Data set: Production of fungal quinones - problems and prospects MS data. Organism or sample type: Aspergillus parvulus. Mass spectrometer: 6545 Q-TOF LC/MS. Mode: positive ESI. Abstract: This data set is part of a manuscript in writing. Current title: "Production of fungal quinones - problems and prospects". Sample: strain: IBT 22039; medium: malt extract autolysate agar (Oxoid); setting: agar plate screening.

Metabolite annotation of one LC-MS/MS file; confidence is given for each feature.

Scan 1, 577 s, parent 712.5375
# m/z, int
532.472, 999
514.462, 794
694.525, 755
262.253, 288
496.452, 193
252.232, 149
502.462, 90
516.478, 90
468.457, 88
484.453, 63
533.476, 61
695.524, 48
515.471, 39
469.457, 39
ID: [M+H]+ of HexCer 34:3;O3, C40H73NO9. (p = 0.96).
Assigned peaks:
m/z 694.525 C40H72NO8+
m/z 532.472 C34H62NO3+
m/z 514.462 C34H60NO2+
m/z 262.253 C18H32N+

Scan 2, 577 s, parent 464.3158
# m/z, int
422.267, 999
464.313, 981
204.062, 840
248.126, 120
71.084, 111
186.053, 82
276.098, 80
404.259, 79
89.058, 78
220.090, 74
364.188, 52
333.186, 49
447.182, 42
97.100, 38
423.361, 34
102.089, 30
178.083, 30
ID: Unassigned.

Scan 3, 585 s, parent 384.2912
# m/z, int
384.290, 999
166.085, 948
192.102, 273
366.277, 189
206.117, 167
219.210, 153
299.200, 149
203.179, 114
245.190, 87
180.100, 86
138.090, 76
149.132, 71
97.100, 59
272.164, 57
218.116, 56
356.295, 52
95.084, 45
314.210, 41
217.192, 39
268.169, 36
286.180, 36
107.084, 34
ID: Ion formula C25H38NO2+; adduct and structure open. (p = 1.00).
Assigned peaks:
m/z 384.290 C25H38NO2+ (precursor)
m/z 366.277 C25H36NO+
m/z 314.210 C20H28NO2+
m/z 299.200 C20H27O2+
m/z 272.164 C17H22NO2+
m/z 245.190 C17H25O+
m/z 219.210 C16H27+
m/z 218.116 C13H16NO2+
m/z 217.192 C16H25+
m/z 206.117 C12H16NO2+
m/z 203.179 C15H23+
m/z 192.102 C11H14NO2+
m/z 180.100 C10H14NO2+
m/z 166.085 C9H12NO2+
m/z 149.132 C11H17+
m/z 138.090 C8H12NO+
m/z 97.100 C7H13+
m/z 95.084 C7H11+

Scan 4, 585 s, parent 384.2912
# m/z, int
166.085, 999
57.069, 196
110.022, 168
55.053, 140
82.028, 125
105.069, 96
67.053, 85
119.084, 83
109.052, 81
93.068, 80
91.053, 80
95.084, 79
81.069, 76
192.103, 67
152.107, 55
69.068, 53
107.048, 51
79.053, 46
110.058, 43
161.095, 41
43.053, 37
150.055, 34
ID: Likely formula C25H37NO2 ([M+H]+, ion C25H38NO2+). (p = 0.93).
Assigned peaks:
m/z 166.085 C9H12NO2+
m/z 161.095 C11H13O+
m/z 152.107 C9H14NO+
m/z 119.084 C9H11+
m/z 110.058 C6H8NO+
m/z 110.022 C5H4NO2+
m/z 107.048 C7H7O+
m/z 105.069 C8H9+
m/z 93.068 C7H9+
m/z 91.053 C7H7+
m/z 82.028 C4H4NO+
m/z 81.069 C6H9+
m/z 79.053 C6H7+
m/z 67.053 C5H7+
m/z 57.069 C4H9+
m/z 55.053 C4H7+

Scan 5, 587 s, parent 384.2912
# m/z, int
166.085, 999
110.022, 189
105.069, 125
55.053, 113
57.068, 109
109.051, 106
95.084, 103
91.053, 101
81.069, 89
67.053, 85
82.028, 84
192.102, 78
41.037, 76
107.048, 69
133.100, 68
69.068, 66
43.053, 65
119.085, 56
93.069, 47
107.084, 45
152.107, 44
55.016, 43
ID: Likely formula C25H37NO2 ([M+H]+, ion C25H38NO2+). (p = 0.93).
Assigned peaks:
m/z 192.102 C11H14NO2+
m/z 166.085 C9H12NO2+
m/z 152.107 C9H14NO+
m/z 133.100 C10H13+
m/z 119.085 C9H11+
m/z 110.022 C5H4NO2+
m/z 109.051 C6H7NO+•
m/z 107.084 C8H11+
m/z 107.048 C7H7O+
m/z 105.069 C8H9+
m/z 95.084 C7H11+
m/z 93.069 C7H9+
m/z 91.053 C7H7+
m/z 82.028 C4H4NO+
m/z 81.069 C6H9+
m/z 69.068 C5H9+
m/z 67.053 C5H7+
m/z 55.053 C4H7+
m/z 43.053 C3H7+

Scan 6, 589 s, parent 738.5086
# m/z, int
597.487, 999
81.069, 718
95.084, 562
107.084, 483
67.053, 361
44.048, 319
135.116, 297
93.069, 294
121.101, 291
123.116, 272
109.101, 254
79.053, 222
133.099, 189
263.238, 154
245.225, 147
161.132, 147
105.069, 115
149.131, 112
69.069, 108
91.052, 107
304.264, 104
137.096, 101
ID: PE 36:5, C41H72NO8P, [M+H]+; phosphatidylethanolamine by its class-specific fragments. Sum composition; the individual chains are not resolved.
Assigned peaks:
m/z 597.487 C39H65O4+
m/z 245.225 C18H29+
m/z 161.132 C12H17+
m/z 149.131 C11H17+
m/z 137.096 C9H13O+
m/z 135.116 C10H15+
m/z 123.116 C9H15+
m/z 121.101 C9H13+
m/z 109.101 C8H13+
m/z 107.084 C8H11+
m/z 105.069 C8H9+
m/z 95.084 C7H11+
m/z 93.069 C7H9+
m/z 81.069 C6H9+
m/z 79.053 C6H7+
m/z 69.069 C5H9+
m/z 67.053 C5H7+
m/z 44.048 C2H6N+

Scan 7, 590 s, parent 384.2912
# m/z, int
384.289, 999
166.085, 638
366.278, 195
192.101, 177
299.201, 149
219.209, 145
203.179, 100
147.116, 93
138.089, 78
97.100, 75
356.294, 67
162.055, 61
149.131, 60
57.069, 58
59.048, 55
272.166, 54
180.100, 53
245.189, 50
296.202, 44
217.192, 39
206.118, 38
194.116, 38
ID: Ion formula C25H38NO2+; adduct and structure open. (p = 1.00).
Assigned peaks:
m/z 384.289 C25H38NO2+ (precursor)
m/z 366.278 C25H36NO+
m/z 356.294 C24H38NO+
m/z 245.189 C17H25O+
m/z 219.209 C16H27+
m/z 217.192 C16H25+
m/z 203.179 C15H23+
m/z 194.116 C11H16NO2+
m/z 192.101 C11H14NO2+
m/z 180.100 C10H14NO2+
m/z 166.085 C9H12NO2+
m/z 162.055 C9H8NO2+
m/z 149.131 C11H17+
m/z 147.116 C11H15+
m/z 97.100 C7H13+
m/z 59.048 C3H7O+
m/z 57.069 C4H9+

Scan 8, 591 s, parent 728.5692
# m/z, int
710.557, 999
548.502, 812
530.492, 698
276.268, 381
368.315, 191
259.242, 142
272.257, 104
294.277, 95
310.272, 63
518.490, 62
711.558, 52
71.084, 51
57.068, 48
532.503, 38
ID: Likely formula C41H77NO9 ([M+H]+, ion C41H78NO9+). Class: Sphingolipids. (p = 0.94).
Assigned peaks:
m/z 710.557 C41H76NO8+
m/z 548.502 C35H66NO3+
m/z 530.492 C35H64NO2+
m/z 518.490 C34H64NO2+
m/z 368.315 C22H42NO3+
m/z 310.272 C19H36NO2+
m/z 294.277 C19H36NO+
m/z 276.268 C19H34N+
m/z 272.257 C16H34NO2+
m/z 71.084 C5H11+

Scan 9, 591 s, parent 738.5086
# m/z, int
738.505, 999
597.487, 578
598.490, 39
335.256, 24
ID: [M+H]+ of PE 36:5, C41H72NO8P (rule-based lipid annotation).
Assigned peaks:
m/z 738.505 C41H73NO8P+ (precursor)
m/z 597.487 C39H65O4+
m/z 335.256 C21H35O3+

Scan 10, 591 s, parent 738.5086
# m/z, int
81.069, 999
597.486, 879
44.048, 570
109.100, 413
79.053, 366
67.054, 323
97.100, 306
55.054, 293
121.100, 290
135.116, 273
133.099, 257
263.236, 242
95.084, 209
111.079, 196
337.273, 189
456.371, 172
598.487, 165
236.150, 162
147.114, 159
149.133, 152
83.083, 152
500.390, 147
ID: Lipid: PE 36:5 (C41H72NO8P, [M+H]+). Sum composition; the individual chains are not resolved.
Assigned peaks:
m/z 597.486 C39H65O4+
m/z 337.273 C21H37O3+
m/z 263.236 C18H31O+
m/z 135.116 C10H15+
m/z 133.099 C10H13+
m/z 121.100 C9H13+
m/z 111.079 C7H11O+
m/z 109.100 C8H13+
m/z 97.100 C7H13+
m/z 95.084 C7H11+
m/z 81.069 C6H9+
m/z 79.053 C6H7+
m/z 67.054 C5H7+
m/z 55.054 C4H7+
m/z 44.048 C2H6N+

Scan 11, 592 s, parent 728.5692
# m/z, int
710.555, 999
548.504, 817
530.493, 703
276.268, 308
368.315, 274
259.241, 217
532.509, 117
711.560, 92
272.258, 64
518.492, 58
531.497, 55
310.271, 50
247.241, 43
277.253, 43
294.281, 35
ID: Likely formula C41H77NO9 ([M+H]+, ion C41H78NO9+). Class: Sphingolipids. (p = 0.94).
Assigned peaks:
m/z 710.555 C41H76NO8+
m/z 548.504 C35H66NO3+
m/z 532.509 C35H66NO2+
m/z 530.493 C35H64NO2+
m/z 518.492 C34H64NO2+
m/z 368.315 C22H42NO3+
m/z 310.271 C19H36NO2+
m/z 276.268 C19H34N+
m/z 272.258 C16H34NO2+
m/z 259.241 C19H31+
m/z 247.241 C18H31+

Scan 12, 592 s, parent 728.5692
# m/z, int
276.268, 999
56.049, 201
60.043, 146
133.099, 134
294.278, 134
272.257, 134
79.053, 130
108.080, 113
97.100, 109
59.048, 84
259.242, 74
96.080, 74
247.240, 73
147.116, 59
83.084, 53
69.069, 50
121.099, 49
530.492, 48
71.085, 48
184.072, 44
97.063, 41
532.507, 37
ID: [M+H]+ of HexCer 35:2;O3, C41H77NO9. (p = 0.93).
Assigned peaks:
m/z 530.492 C35H64NO2+
m/z 294.278 C19H36NO+
m/z 276.268 C19H34N+
m/z 272.257 C16H34NO2+
m/z 259.242 C19H31+
m/z 247.240 C18H31+
m/z 147.116 C11H15+
m/z 133.099 C10H13+
m/z 108.080 C7H10N+
m/z 97.100 C7H13+
m/z 96.080 C6H10N+
m/z 83.084 C6H11+
m/z 79.053 C6H7+
m/z 71.085 C5H11+
m/z 69.069 C5H9+
m/z 60.043 C2H6NO+
m/z 59.048 C3H7O+
m/z 56.049 C3H6N+

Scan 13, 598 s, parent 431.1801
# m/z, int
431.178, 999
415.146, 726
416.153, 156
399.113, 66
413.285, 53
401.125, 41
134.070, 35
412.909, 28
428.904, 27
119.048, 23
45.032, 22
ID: Unknown.

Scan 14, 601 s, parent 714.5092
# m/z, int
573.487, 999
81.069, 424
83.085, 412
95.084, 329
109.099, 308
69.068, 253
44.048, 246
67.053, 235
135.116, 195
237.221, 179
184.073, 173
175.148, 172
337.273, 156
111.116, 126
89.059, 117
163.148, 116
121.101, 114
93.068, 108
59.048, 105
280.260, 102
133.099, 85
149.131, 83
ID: Ion formula C39H73NO8P+; adduct and structure open. Class: Glycerophospholipids. (p = 1.00).
Assigned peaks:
m/z 573.487 C37H65O4+
m/z 337.273 C21H37O3+
m/z 280.260 C18H34NO+
m/z 237.221 C16H29O+
m/z 184.073 C5H15NO4P+
m/z 175.148 C13H19+
m/z 149.131 C11H17+
m/z 135.116 C10H15+
m/z 121.101 C9H13+
m/z 111.116 C8H15+
m/z 109.099 C8H13+
m/z 83.085 C6H11+
m/z 81.069 C6H9+
m/z 67.053 C5H7+
m/z 59.048 C3H7O+
m/z 44.048 C2H6N+

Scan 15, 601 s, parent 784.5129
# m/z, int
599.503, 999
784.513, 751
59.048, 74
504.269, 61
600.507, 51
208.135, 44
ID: Level 3: PS 36:4 | C42H74NO10P | [M+H]+.
Assigned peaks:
m/z 784.513 C42H75NO10P+ (precursor)
m/z 504.269 C24H43NO8P+
m/z 59.048 C3H7O+

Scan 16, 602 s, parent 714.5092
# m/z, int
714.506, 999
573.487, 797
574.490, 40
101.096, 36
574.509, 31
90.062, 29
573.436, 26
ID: phosphatidylethanolamine; PE 34:3; C39H72NO8P; [M+H]+.
Assigned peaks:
m/z 714.506 C39H73NO8P+ (precursor)
m/z 573.487 C37H65O4+
m/z 101.096 C6H13O+

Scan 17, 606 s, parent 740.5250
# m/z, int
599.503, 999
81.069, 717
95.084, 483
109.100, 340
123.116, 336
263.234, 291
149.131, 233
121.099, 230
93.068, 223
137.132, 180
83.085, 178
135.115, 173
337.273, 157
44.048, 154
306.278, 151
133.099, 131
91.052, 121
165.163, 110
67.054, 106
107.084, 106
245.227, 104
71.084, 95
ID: phosphatidylethanolamine; PE 36:4; C41H74NO8P; [M+H]+. Only the total of carbons and double bonds is known.
Assigned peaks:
m/z 599.503 C39H67O4+
m/z 306.278 C20H36NO+
m/z 263.234 C18H31O+
m/z 165.163 C12H21+
m/z 149.131 C11H17+
m/z 137.132 C10H17+
m/z 135.115 C10H15+
m/z 123.116 C9H15+
m/z 109.100 C8H13+
m/z 95.084 C7H11+
m/z 93.068 C7H9+
m/z 83.085 C6H11+
m/z 81.069 C6H9+
m/z 71.084 C5H11+
m/z 67.054 C5H7+
m/z 44.048 C2H6N+

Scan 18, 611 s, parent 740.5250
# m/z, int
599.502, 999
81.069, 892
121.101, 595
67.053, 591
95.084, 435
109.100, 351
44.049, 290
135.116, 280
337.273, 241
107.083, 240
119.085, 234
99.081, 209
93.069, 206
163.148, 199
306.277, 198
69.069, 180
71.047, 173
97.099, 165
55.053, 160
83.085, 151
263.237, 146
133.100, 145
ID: Fragments are those of a phosphatidylethanolamine. Mass fits PE 36:4, C41H74NO8P, as [M+H]+.
Assigned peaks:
m/z 599.502 C39H67O4+
m/z 337.273 C21H37O3+
m/z 306.277 C20H36NO+
m/z 163.148 C12H19+
m/z 135.116 C10H15+
m/z 133.100 C10H13+
m/z 121.101 C9H13+
m/z 119.085 C9H11+
m/z 109.100 C8H13+
m/z 99.081 C6H11O+
m/z 93.069 C7H9+
m/z 83.085 C6H11+
m/z 81.069 C6H9+
m/z 69.069 C5H9+
m/z 67.053 C5H7+
m/z 55.053 C4H7+
m/z 44.049 C2H6N+

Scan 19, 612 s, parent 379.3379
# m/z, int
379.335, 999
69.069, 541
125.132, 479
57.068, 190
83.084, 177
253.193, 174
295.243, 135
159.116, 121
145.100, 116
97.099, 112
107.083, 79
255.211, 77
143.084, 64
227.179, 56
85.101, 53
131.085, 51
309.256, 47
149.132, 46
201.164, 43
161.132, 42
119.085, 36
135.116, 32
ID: Ion formula C28H43+; adduct and structure open. Class: Steroids and steroid derivatives. (p = 1.00).
Chance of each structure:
26% Ergosterol, CC(C)C(C)C=CC(C)C1CCC2C3=CC=C4CC(O)CCC4(C)C3CCC21C as [M+H-H2O]+
8% CC(C)C(C)C=CC(C)C1CCC2C3C(O)C=C4CC(O)CCC4(C)C3CCC12C as [M+H-2H2O]+
4% CC1=C(C=CC2=CCCC3(C)C2CCC3C(C)C=CC(C)C(C)C)CC(O)CC1 as [M+H-H2O]+
3% ergosta-7,22-diene-3beta,6beta-diol, CC(C)C(C)C=CC(C)C1CCC2C3=CC(O)C4CC(O)CCC4(C)C3CCC21C as [M+H-2H2O]+
59% something else
Assigned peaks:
m/z 379.335 C28H43+ (precursor)
m/z 309.256 C23H33+
m/z 255.211 C19H27+
m/z 253.193 C19H25+
m/z 227.179 C17H23+
m/z 161.132 C12H17+
m/z 159.116 C12H15+
m/z 149.132 C11H17+
m/z 145.100 C11H13+
m/z 143.084 C11H11+
m/z 135.116 C10H15+
m/z 131.085 C10H11+
m/z 125.132 C9H17+
m/z 119.085 C9H11+
m/z 85.101 C6H13+
m/z 83.084 C6H11+
m/z 69.069 C5H9+

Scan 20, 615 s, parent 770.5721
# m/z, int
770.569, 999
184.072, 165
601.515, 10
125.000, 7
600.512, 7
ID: Likely formula C43H80NO8P ([M+H]+, ion C43H81NO8P+). Class: Glycerophospholipids. (p = 0.93).
Assigned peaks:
m/z 770.569 C43H81NO8P+ (precursor)
m/z 601.515 C39H69O4+
m/z 184.072 C5H15NO4P+
